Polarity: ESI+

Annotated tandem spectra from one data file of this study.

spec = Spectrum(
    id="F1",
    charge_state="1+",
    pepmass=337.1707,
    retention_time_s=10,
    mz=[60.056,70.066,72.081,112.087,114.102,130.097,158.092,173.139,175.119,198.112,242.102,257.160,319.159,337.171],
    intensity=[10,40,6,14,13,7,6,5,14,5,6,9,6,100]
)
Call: Ion C12H25N4O7+, likely [M+H]+ of C12H24N4O7; structure open.
Peak formulas, by exact mass: 70.066: C4H8N+ | 72.081: C4H10N+ | 112.087: C5H10N3+ | 114.102: C5H12N3+ | 130.097: C5H12N3O+ | 158.092: C6H12N3O2+ (C6H13NO5 lost) | 173.139: C7H17N4O+ (C5H8O6 lost) | 175.119: C6H15N4O2+ (C6H10O5 lost) | 198.112: C10H16NO3+ (C2H9N3O4 lost) | 242.102: C11H16NO5+ (CH9N3O2 lost) | 337.171: precursor
Candidates for C12H24N4O7 [M+H]+, with the chance of each: N2-Fructopyranosylarginine, N=C(N)NCCCC(NCC1(O)OCC(O)C(O)C1O)C(=O)O 0.22 | NC(N)=NCCCC(NCC(=O)C(O)C(O)C(O)CO)C(=O)O 0.09 | NC(N)=NCCCC(NC1C(O)OC(CO)C(O)C1O)C(=O)O 0.05 | other 0.64

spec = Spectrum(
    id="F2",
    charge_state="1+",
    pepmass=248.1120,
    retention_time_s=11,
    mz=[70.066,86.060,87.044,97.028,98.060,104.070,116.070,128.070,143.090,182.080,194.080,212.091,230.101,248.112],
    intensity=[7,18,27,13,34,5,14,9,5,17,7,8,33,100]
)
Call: Ion formula C10H18NO6+; adduct and structure open.
Peak formulas, by exact mass: 70.066: C4H8N+ (C6H10O6 lost) | 86.060: C4H8NO+ (C6H10O5 lost) | 87.044: C4H7O2+ (C6H11NO4 lost) | 97.028: C5H5O2+ (C5H13NO4 lost) | 98.060: C5H8NO+ (C5H10O5 lost) | 104.070: C4H10NO2+ (C6H8O4 lost) | 116.070: C5H10NO2+ (C5H8O4 lost) | 128.070: C6H10NO2+ (C4H8O4 lost) | 182.080: C9H12NO3+ (CH6O3 lost) | 194.080: C10H12NO3+ (3 H2O lost) | 212.091: C10H14NO4+ (2 H2O lost) | 230.101: C10H16NO5+ (H2O lost) | 248.112: precursor

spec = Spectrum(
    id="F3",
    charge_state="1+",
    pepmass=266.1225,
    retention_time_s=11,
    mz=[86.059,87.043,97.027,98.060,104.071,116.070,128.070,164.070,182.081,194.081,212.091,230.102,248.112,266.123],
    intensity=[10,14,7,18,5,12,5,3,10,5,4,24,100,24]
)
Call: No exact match. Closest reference: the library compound, O=CC(NCC(O)CO)C(O)C(O)C(O)CO ([M+H]+ 254.1234), shifted by +12.0000 (+C). So [M+H]+ of C10H19NO7. The link is tentative.
Peak formulas, by exact mass: 86.059: C4H8NO+ (C6H12O6 lost) | 98.060: C5H8NO+ (C5H12O6 lost) | 104.071: C4H10NO2+ (C6H10O5 lost) | 116.070: C5H10NO2+ (C5H10O5 lost) | 128.070: C6H10NO2+ (C4H10O5 lost) | 164.070: C9H10NO2+ (CH10O5 lost) | 182.081: C9H12NO3+ (CH8O4 lost) | 194.081: C10H12NO3+ (H8O4 lost) | 212.091: C10H14NO4+ (3 H2O lost) | 230.102: C10H16NO5+ (2 H2O lost) | 248.112: C10H18NO6+ (H2O lost) | 266.123: precursor

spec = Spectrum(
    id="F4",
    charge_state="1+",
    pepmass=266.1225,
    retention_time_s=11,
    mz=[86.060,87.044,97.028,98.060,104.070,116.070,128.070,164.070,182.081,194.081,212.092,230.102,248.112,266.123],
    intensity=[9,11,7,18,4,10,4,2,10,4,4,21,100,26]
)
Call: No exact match. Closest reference: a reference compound, O=CC(NCC(O)CO)C(O)C(O)C(O)CO ([M+H]+ 254.1234), shifted by +12.0000 (+C). That gives C10H19NO7 ([M+H]+). The formula is firmer than the structure.
Peak formulas, by exact mass: 86.060: C4H8NO+ (C6H12O6 lost) | 97.028: C5H5O2+ (C5H15NO5 lost) | 98.060: C5H8NO+ (C5H12O6 lost) | 104.070: C4H10NO2+ (C6H10O5 lost) | 116.070: C5H10NO2+ (C5H10O5 lost) | 128.070: C6H10NO2+ (C4H10O5 lost) | 164.070: C9H10NO2+ (CH10O5 lost) | 182.081: C9H12NO3+ (CH8O4 lost) | 194.081: C10H12NO3+ (H8O4 lost) | 212.092: C10H14NO4+ (3 H2O lost) | 230.102: C10H16NO5+ (2 H2O lost) | 248.112: C10H18NO6+ (H2O lost) | 266.123: precursor

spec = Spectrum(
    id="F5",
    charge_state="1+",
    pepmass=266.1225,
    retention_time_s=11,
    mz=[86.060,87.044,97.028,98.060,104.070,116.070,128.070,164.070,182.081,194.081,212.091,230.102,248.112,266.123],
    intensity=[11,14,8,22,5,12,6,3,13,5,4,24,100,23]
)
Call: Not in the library, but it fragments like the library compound (O=CC(NCC(O)CO)C(O)C(O)C(O)CO) offset by +12.0000 = +C. That gives C10H19NO7 ([M+H]+). Treat the relationship as a lead only.
Peak formulas, by exact mass: 86.060: C4H8NO+ (C6H12O6 lost) | 97.028: C5H5O2+ (C5H15NO5 lost) | 98.060: C5H8NO+ (C5H12O6 lost) | 104.070: C4H10NO2+ (C6H10O5 lost) | 116.070: C5H10NO2+ (C5H10O5 lost) | 128.070: C6H10NO2+ (C4H10O5 lost) | 164.070: C9H10NO2+ (CH10O5 lost) | 182.081: C9H12NO3+ (CH8O4 lost) | 194.081: C10H12NO3+ (H8O4 lost) | 212.091: C10H14NO4+ (3 H2O lost) | 230.102: C10H16NO5+ (2 H2O lost) | 248.112: C10H18NO6+ (H2O lost) | 266.123: precursor

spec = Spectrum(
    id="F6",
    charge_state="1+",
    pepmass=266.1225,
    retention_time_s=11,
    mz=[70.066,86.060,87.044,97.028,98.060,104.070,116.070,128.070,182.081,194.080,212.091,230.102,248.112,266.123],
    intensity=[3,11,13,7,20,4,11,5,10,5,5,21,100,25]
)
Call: Level 3: related to the [M+H]+ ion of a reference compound, O=CC(NCC(O)CO)C(O)C(O)C(O)CO, with +C (+12.0000 Da). Ion C10H20NO7+, neutral C10H19NO7. The formula is firmer than the structure.
Peak formulas, by exact mass: 86.060: C4H8NO+ (C6H12O6 lost) | 97.028: C5H5O2+ (C5H15NO5 lost) | 98.060: C5H8NO+ (C5H12O6 lost) | 104.070: C4H10NO2+ (C6H10O5 lost) | 116.070: C5H10NO2+ (C5H10O5 lost) | 128.070: C6H10NO2+ (C4H10O5 lost) | 182.081: C9H12NO3+ (CH8O4 lost) | 194.080: C10H12NO3+ (H8O4 lost) | 212.091: C10H14NO4+ (3 H2O lost) | 230.102: C10H16NO5+ (2 H2O lost) | 248.112: C10H18NO6+ (H2O lost) | 266.123: precursor

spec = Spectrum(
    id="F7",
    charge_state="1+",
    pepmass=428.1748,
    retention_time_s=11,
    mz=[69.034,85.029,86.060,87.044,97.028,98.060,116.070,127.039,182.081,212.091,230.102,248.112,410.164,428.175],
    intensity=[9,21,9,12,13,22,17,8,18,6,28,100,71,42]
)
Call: Ion formula C16H30NO12+; adduct and structure open.
Peak formulas, by exact mass: 69.034: C4H5O+ | 85.029: C4H5O2+ | 86.060: C4H8NO+ | 87.044: C4H7O2+ | 97.028: C5H5O2+ | 98.060: C5H8NO+ | 116.070: C5H10NO2+ | 127.039: C6H7O3+ | 182.081: C9H12NO3+ | 212.091: C10H14NO4+ | 230.102: C10H16NO5+ (C6H14O7 lost) | 248.112: C10H18NO6+ (C6H12O6 lost) | 410.164: C16H28NO11+ (H2O lost) | 428.175: precursor

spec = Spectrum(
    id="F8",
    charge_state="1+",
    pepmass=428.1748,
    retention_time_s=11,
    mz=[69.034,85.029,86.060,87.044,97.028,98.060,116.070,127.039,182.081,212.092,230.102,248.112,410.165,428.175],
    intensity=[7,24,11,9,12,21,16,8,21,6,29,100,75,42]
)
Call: Ion formula C16H30NO12+; adduct and structure open.
Peak formulas, by exact mass: 69.034: C4H5O+ | 85.029: C4H5O2+ | 86.060: C4H8NO+ | 87.044: C4H7O2+ | 97.028: C5H5O2+ | 98.060: C5H8NO+ | 116.070: C5H10NO2+ | 127.039: C6H7O3+ | 182.081: C9H12NO3+ | 212.092: C10H14NO4+ | 230.102: C10H16NO5+ (C6H14O7 lost) | 248.112: C10H18NO6+ (C6H12O6 lost) | 410.165: C16H28NO11+ (H2O lost) | 428.175: precursor

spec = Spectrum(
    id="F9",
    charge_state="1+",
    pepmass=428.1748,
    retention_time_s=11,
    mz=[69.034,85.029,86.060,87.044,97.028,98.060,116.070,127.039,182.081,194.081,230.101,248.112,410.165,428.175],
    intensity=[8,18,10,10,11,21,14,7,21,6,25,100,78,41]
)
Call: Ion formula C16H30NO12+; adduct and structure open.
Peak formulas, by exact mass: 69.034: C4H5O+ | 85.029: C4H5O2+ | 86.060: C4H8NO+ | 87.044: C4H7O2+ | 97.028: C5H5O2+ | 98.060: C5H8NO+ | 116.070: C5H10NO2+ | 127.039: C6H7O3+ | 182.081: C9H12NO3+ | 194.081: C10H12NO3+ | 230.101: C10H16NO5+ (C6H14O7 lost) | 248.112: C10H18NO6+ (C6H12O6 lost) | 410.165: C16H28NO11+ (H2O lost) | 428.175: precursor

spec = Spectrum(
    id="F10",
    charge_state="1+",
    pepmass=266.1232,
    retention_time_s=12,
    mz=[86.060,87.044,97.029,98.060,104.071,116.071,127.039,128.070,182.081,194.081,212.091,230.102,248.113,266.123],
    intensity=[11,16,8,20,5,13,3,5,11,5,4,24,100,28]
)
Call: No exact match. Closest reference: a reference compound, O=CC(NCC(O)C(O)CO)C(O)C(O)C(O)CO ([M+H]+ 284.1340), shifted by -18.0106 (-H2O). That gives C10H20NO7+. Reads as water lost: an anhydro form, or an in-source dehydration ion of the same compound. The link is tentative.
Peak formulas, by exact mass: 86.060: C4H8NO+ (C6H12O6 lost) | 87.044: C4H7O2+ (C6H13NO5 lost) | 97.029: C5H5O2+ (C5H15NO5 lost) | 98.060: C5H8NO+ (C5H12O6 lost) | 104.071: C4H10NO2+ (C6H10O5 lost) | 116.071: C5H10NO2+ (C5H10O5 lost) | 127.039: C6H7O3+ (C4H13NO4 lost) | 128.070: C6H10NO2+ (C4H10O5 lost) | 182.081: C9H12NO3+ (CH8O4 lost) | 194.081: C10H12NO3+ (H8O4 lost) | 212.091: C10H14NO4+ (3 H2O lost) | 230.102: C10H16NO5+ (2 H2O lost) | 248.113: C10H18NO6+ (H2O lost) | 266.123: precursor

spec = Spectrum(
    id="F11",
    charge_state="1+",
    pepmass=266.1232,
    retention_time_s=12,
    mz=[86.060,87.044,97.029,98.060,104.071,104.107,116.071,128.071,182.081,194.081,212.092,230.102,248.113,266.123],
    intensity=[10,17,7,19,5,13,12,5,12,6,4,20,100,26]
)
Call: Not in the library, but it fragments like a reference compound (O=CC(NCC(O)C(O)CO)C(O)C(O)C(O)CO) offset by -18.0106 = -H2O. Ion formula C10H20NO7+. The formula is firmer than the structure.
Peak formulas, by exact mass: 86.060: C4H8NO+ (C6H12O6 lost) | 87.044: C4H7O2+ (C6H13NO5 lost) | 97.029: C5H5O2+ (C5H15NO5 lost) | 98.060: C5H8NO+ (C5H12O6 lost) | 104.071: C4H10NO2+ (C6H10O5 lost) | 116.071: C5H10NO2+ (C5H10O5 lost) | 128.071: C6H10NO2+ (C4H10O5 lost) | 182.081: C9H12NO3+ (CH8O4 lost) | 194.081: C10H12NO3+ (H8O4 lost) | 212.092: C10H14NO4+ (3 H2O lost) | 230.102: C10H16NO5+ (2 H2O lost) | 248.113: C10H18NO6+ (H2O lost) | 266.123: precursor

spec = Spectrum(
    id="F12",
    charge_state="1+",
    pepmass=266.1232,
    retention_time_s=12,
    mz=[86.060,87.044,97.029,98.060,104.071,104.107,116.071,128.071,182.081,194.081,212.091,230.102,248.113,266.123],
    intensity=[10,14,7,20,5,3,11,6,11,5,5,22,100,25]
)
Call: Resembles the [M+H]+ spectrum of a known compound (O=CC(NCC(O)C(O)CO)C(O)C(O)C(O)CO, m/z 284.1340); the precursor differs by -H2O. Ion formula C10H20NO7+. Most simply water lost: an anhydro form, or an in-source dehydration ion of the same compound, position undetermined. Treat the relationship as a lead only.
Peak formulas, by exact mass: 86.060: C4H8NO+ (C6H12O6 lost) | 87.044: C4H7O2+ (C6H13NO5 lost) | 97.029: C5H5O2+ (C5H15NO5 lost) | 98.060: C5H8NO+ (C5H12O6 lost) | 104.071: C4H10NO2+ (C6H10O5 lost) | 116.071: C5H10NO2+ (C5H10O5 lost) | 128.071: C6H10NO2+ (C4H10O5 lost) | 182.081: C9H12NO3+ (CH8O4 lost) | 194.081: C10H12NO3+ (H8O4 lost) | 212.091: C10H14NO4+ (3 H2O lost) | 230.102: C10H16NO5+ (2 H2O lost) | 248.113: C10H18NO6+ (H2O lost) | 266.123: precursor

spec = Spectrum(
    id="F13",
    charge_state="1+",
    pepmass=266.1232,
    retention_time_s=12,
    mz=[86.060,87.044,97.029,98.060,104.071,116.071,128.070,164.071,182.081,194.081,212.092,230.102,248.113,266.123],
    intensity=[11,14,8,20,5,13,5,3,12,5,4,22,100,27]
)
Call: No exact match. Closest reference: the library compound, O=CC(NCC(O)C(O)CO)C(O)C(O)C(O)CO ([M+H]+ 284.1340), shifted by -18.0106 (-H2O). Ion formula C10H20NO7+. Most simply water lost: an anhydro form, or an in-source dehydration ion of the same compound, position undetermined. The formula is firmer than the structure.
Peak formulas, by exact mass: 86.060: C4H8NO+ (C6H12O6 lost) | 87.044: C4H7O2+ (C6H13NO5 lost) | 97.029: C5H5O2+ (C5H15NO5 lost) | 98.060: C5H8NO+ (C5H12O6 lost) | 104.071: C4H10NO2+ (C6H10O5 lost) | 116.071: C5H10NO2+ (C5H10O5 lost) | 128.070: C6H10NO2+ (C4H10O5 lost) | 164.071: C9H10NO2+ (CH10O5 lost) | 182.081: C9H12NO3+ (CH8O4 lost) | 194.081: C10H12NO3+ (H8O4 lost) | 212.092: C10H14NO4+ (3 H2O lost) | 230.102: C10H16NO5+ (2 H2O lost) | 248.113: C10H18NO6+ (H2O lost) | 266.123: precursor

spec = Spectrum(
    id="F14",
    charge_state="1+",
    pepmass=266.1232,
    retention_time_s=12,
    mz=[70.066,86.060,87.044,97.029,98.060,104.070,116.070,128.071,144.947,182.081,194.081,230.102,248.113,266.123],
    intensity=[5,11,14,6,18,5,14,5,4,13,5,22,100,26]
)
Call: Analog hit: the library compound | O=CC(NCC(O)CO)C(O)C(O)C(O)CO | [M+H]+ | delta +12.0000 | +C. Ion C10H20NO7+, neutral C10H19NO7. The link is tentative.
Peak formulas, by exact mass: 86.060: C4H8NO+ (C6H12O6 lost) | 97.029: C5H5O2+ (C5H15NO5 lost) | 98.060: C5H8NO+ (C5H12O6 lost) | 104.070: C4H10NO2+ (C6H10O5 lost) | 116.070: C5H10NO2+ (C5H10O5 lost) | 128.071: C6H10NO2+ (C4H10O5 lost) | 182.081: C9H12NO3+ (CH8O4 lost) | 194.081: C10H12NO3+ (H8O4 lost) | 230.102: C10H16NO5+ (2 H2O lost) | 248.113: C10H18NO6+ (H2O lost) | 266.123: precursor

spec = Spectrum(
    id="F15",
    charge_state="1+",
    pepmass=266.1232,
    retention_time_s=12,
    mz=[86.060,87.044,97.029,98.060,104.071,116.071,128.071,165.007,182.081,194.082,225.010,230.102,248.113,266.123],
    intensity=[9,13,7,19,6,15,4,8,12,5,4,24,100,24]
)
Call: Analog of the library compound (O=CC(NCC(O)CO)C(O)C(O)C(O)CO); mass difference +12.0000, +C. Formula C10H19NO7, [M+H]+. Treat the relationship as a lead only.
Peak formulas, by exact mass: 86.060: C4H8NO+ (C6H12O6 lost) | 97.029: C5H5O2+ (C5H15NO5 lost) | 98.060: C5H8NO+ (C5H12O6 lost) | 104.071: C4H10NO2+ (C6H10O5 lost) | 116.071: C5H10NO2+ (C5H10O5 lost) | 128.071: C6H10NO2+ (C4H10O5 lost) | 182.081: C9H12NO3+ (CH8O4 lost) | 194.082: C10H12NO3+ (H8O4 lost) | 230.102: C10H16NO5+ (2 H2O lost) | 248.113: C10H18NO6+ (H2O lost) | 266.123: precursor

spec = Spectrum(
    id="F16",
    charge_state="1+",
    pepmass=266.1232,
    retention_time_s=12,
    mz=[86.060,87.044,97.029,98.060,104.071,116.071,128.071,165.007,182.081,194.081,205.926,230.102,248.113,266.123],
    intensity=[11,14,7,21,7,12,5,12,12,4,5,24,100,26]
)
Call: Ion formula C10H20NO7+; adduct and structure open.
Peak formulas, by exact mass: 86.060: C4H8NO+ (C6H12O6 lost) | 87.044: C4H7O2+ (C6H13NO5 lost) | 97.029: C5H5O2+ (C5H15NO5 lost) | 98.060: C5H8NO+ (C5H12O6 lost) | 104.071: C4H10NO2+ (C6H10O5 lost) | 116.071: C5H10NO2+ (C5H10O5 lost) | 128.071: C6H10NO2+ (C4H10O5 lost) | 182.081: C9H12NO3+ (CH8O4 lost) | 194.081: C10H12NO3+ (H8O4 lost) | 230.102: C10H16NO5+ (2 H2O lost) | 248.113: C10H18NO6+ (H2O lost) | 266.123: precursor

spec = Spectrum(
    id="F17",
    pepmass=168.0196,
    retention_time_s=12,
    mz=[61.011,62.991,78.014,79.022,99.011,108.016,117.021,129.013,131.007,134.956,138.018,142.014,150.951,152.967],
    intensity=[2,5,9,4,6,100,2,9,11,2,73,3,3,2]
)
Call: No confident match or formula.

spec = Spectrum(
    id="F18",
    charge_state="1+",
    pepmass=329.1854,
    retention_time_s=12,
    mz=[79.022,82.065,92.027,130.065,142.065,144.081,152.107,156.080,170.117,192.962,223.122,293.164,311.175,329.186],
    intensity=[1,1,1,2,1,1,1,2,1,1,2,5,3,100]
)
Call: Tentative composition C19H25N2O3+.
Peak formulas, by exact mass: 82.065: C5H8N+ | 130.065: C9H8N+ (C10H17NO3 lost) | 142.065: C10H8N+ (C9H17NO3 lost) | 144.081: C10H10N+ (C9H15NO3 lost) | 152.107: C9H14NO+ (C10H11NO2 lost) | 156.080: C11H10N+ (C8H15NO3 lost) | 170.117: C9H16NO2+ (C10H9NO lost) | 223.122: C15H15N2+ (C4H10O3 lost) | 293.164: C19H21N2O+ (2 H2O lost) | 311.175: C19H23N2O2+ (H2O lost) | 329.186: precursor

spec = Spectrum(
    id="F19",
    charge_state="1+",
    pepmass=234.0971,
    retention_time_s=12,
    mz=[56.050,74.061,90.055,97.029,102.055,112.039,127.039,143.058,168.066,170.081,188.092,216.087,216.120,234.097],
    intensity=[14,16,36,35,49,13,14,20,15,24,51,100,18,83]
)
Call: Ion formula C9H16NO6+; adduct and structure open.
Peak formulas, by exact mass: 56.050: C3H6N+ (C6H10O6 lost) | 74.061: C3H8NO+ (C6H8O5 lost) | 90.055: C3H8NO2+ (C6H8O4 lost) | 97.029: C5H5O2+ (C4H11NO4 lost) | 102.055: C4H8NO2+ (C5H8O4 lost) | 112.039: C5H6NO2+ (C4H10O4 lost) | 127.039: C6H7O3+ (C3H9NO3 lost) | 168.066: C8H10NO3+ (CH6O3 lost) | 170.081: C8H12NO3+ (CH2O2 + H2O lost) | 188.092: C8H14NO4+ (CH2O2 lost) | 216.087: C9H14NO5+ (H2O lost) | 234.097: precursor

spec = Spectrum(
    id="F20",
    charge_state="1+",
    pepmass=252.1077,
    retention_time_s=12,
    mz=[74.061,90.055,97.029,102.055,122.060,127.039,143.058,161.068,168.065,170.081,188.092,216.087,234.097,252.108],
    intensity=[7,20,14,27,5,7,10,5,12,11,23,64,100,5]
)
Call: Ion formula C9H18NO7+; adduct and structure open.
Peak formulas, by exact mass: 74.061: C3H8NO+ (C6H10O6 lost) | 90.055: C3H8NO2+ (C6H10O5 lost) | 97.029: C5H5O2+ (C4H13NO5 lost) | 102.055: C4H8NO2+ (C5H10O5 lost) | 122.060: C7H8NO+ (C2H10O6 lost) | 127.039: C6H7O3+ (C3H11NO4 lost) | 168.065: C8H10NO3+ (CH8O4 lost) | 170.081: C8H12NO3+ (CH6O4 lost) | 188.092: C8H14NO4+ (CH2O2 + H2O lost) | 216.087: C9H14NO5+ (2 H2O lost) | 234.097: C9H16NO6+ (H2O lost) | 252.108: precursor

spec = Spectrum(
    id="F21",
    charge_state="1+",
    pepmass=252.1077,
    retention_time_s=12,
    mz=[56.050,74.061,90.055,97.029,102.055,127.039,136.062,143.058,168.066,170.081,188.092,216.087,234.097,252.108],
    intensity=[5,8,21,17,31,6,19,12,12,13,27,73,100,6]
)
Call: Ion formula C9H18NO7+; adduct and structure open. This ion alone may not settle the call.
Peak formulas, by exact mass: 56.050: C3H6N+ (C6H12O7 lost) | 74.061: C3H8NO+ (C6H10O6 lost) | 90.055: C3H8NO2+ (C6H10O5 lost) | 97.029: C5H5O2+ (C4H13NO5 lost) | 102.055: C4H8NO2+ (C5H10O5 lost) | 127.039: C6H7O3+ (C3H11NO4 lost) | 168.066: C8H10NO3+ (CH8O4 lost) | 170.081: C8H12NO3+ (CH6O4 lost) | 188.092: C8H14NO4+ (CH2O2 + H2O lost) | 216.087: C9H14NO5+ (2 H2O lost) | 234.097: C9H16NO6+ (H2O lost) | 252.108: precursor

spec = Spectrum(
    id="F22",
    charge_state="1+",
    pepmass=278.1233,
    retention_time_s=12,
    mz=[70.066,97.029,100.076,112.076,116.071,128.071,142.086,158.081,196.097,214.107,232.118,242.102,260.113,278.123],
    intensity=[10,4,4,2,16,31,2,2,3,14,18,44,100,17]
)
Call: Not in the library, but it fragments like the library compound (CC(C)CC(NC(C=O)C(O)C(O)C(O)CO)C(=O)O) offset by -16.0313 = -CH4. Ion C11H20NO7+, neutral C11H19NO7. The formula is firmer than the structure.
Peak formulas, by exact mass: 70.066: C4H8N+ | 97.029: C5H5O2+ (C6H15NO5 lost) | 112.076: C6H10NO+ (C5H10O6 lost) | 116.071: C5H10NO2+ (C6H10O5 lost) | 142.086: C7H12NO2+ (C4H8O5 lost) | 158.081: C7H12NO3+ (C4H8O4 lost) | 196.097: C10H14NO3+ (CH6O4 lost) | 214.107: C10H16NO4+ (CH2O2 + H2O lost) | 232.118: C10H18NO5+ (CH2O2 lost) | 242.102: C11H16NO5+ (2 H2O lost) | 260.113: C11H18NO6+ (H2O lost) | 278.123: precursor

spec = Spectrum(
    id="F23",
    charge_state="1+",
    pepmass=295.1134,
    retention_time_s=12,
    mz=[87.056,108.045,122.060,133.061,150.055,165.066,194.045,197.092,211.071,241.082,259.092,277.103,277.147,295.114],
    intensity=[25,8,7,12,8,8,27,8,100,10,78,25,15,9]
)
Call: Ion C10H19N2O8+, likely [M+H]+ of C10H18N2O8; structure open.
Peak formulas, by exact mass: 87.056: C3H7N2O+ | 108.045: C6H6NO+ (C4H13NO7 lost) | 122.060: C7H8NO+ (C3H11NO7 lost) | 133.061: C4H9N2O3+ (C6H10O5 lost) | 150.055: C8H8NO2+ (C2H11NO6 lost) | 165.066: C8H9N2O2+ (C2H10O6 lost) | 194.045: C9H8NO4+ (CH11NO4 lost) | 197.092: C9H13N2O3+ (CH6O5 lost) | 211.071: C9H11N2O4+ (CH8O4 lost) | 241.082: C10H13N2O5+ (3 H2O lost) | 259.092: C10H15N2O6+ (2 H2O lost) | 277.103: C10H17N2O7+ (H2O lost) | 295.114: precursor
Candidates for C10H18N2O8 [M+H]+, with the chance of each: Fructose-asparagine, NC(=O)CC(NCC(=O)C(O)C(O)C(O)CO)C(=O)O 0.31 | NC(=O)CC(NCC1(O)OCC(O)C(O)C1O)C(=O)O 0.04 | NC(=O)CC(NC(C=O)C(O)C(O)C(O)CO)C(=O)O (in silico) 0.04 | other 0.61

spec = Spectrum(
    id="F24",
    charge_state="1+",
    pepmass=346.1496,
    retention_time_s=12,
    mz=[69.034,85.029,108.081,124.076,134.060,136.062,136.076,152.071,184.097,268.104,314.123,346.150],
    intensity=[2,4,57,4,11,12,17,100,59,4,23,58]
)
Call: Ion formula C15H24NO8+; adduct and structure open.
Peak formulas, by exact mass: 108.081: C7H10N+ | 134.060: C8H8NO+ | 136.076: C8H10NO+ | 152.071: C8H10NO2+ (C7H14O6 lost) | 184.097: C9H14NO3+ (C6H10O5 lost) | 314.123: C14H20NO7+ (CH4O lost) | 346.150: precursor

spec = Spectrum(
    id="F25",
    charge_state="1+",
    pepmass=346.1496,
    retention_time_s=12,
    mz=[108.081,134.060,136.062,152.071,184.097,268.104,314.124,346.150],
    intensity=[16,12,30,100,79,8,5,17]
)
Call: Ion C15H24NO8+, likely [M+H]+ of C15H23NO8; structure open. Class: Pyridines and derivatives.
Peak formulas, by exact mass: 108.081: C7H10N+ | 134.060: C8H8NO+ | 152.071: C8H10NO2+ (C7H14O6 lost) | 184.097: C9H14NO3+ (C6H10O5 lost) | 314.124: C14H20NO7+ (CH4O lost) | 346.150: precursor
Candidates for C15H23NO8 [M+H]+, with the chance of each: COCc1c(COC2OC(CO)C(O)C(O)C2O)cnc(C)c1O (in silico) 0.17 | COCc1c(CO)cnc(C)c1OC1OC(CO)C(O)C(O)C1O 0.09 | other 0.74

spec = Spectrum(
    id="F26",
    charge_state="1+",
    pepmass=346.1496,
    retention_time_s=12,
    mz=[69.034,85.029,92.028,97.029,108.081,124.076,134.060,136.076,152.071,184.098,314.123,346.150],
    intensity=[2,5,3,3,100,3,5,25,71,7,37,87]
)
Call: Ion formula C15H24NO8+; adduct and structure open.
Peak formulas, by exact mass: 85.029: C4H5O2+ | 108.081: C7H10N+ | 134.060: C8H8NO+ | 136.076: C8H10NO+ | 152.071: C8H10NO2+ (C7H14O6 lost) | 184.098: C9H14NO3+ (C6H10O5 lost) | 314.123: C14H20NO7+ (CH4O lost) | 346.150: precursor

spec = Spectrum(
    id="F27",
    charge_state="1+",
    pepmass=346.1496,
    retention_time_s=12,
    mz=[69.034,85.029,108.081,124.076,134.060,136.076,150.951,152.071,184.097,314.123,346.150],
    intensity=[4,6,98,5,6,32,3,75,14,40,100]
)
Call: Ion formula C15H24NO8+; adduct and structure open.
Peak formulas, by exact mass: 85.029: C4H5O2+ | 108.081: C7H10N+ | 124.076: C7H10NO+ | 134.060: C8H8NO+ | 136.076: C8H10NO+ | 152.071: C8H10NO2+ (C7H14O6 lost) | 184.097: C9H14NO3+ (C6H10O5 lost) | 314.123: C14H20NO7+ (CH4O lost) | 346.150: precursor

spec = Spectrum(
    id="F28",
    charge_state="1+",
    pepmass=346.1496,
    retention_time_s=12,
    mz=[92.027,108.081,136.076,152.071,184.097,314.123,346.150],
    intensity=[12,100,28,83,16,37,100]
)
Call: Ion formula C15H24NO8+; adduct and structure open. Class: Pyridines and derivatives.
Peak formulas, by exact mass: 92.027: C6H4O+• | 108.081: C7H10N+ | 136.076: C8H10NO+ | 152.071: C8H10NO2+ (C7H14O6 lost) | 184.097: C9H14NO3+ (C6H10O5 lost) | 314.123: C14H20NO7+ (CH4O lost) | 346.150: precursor

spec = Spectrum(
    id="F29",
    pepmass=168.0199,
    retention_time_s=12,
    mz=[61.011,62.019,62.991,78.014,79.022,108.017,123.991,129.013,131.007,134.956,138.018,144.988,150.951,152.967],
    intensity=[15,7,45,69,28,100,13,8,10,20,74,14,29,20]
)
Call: Not annotated.

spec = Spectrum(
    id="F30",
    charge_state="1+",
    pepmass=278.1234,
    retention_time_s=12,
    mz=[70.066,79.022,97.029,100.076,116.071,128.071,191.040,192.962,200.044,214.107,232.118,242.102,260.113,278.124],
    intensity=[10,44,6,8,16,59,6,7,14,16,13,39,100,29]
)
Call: Ion formula C11H20NO7+; adduct and structure open.
Peak formulas, by exact mass: 70.066: C4H8N+ | 97.029: C5H5O2+ (C6H15NO5 lost) | 100.076: C5H10NO+ (C6H10O6 lost) | 116.071: C5H10NO2+ (C6H10O5 lost) | 128.071: C6H10NO2+ (C5H10O5 lost) | 214.107: C10H16NO4+ (CH2O2 + H2O lost) | 232.118: C10H18NO5+ (CH2O2 lost) | 242.102: C11H16NO5+ (2 H2O lost) | 260.113: C11H18NO6+ (H2O lost) | 278.124: precursor
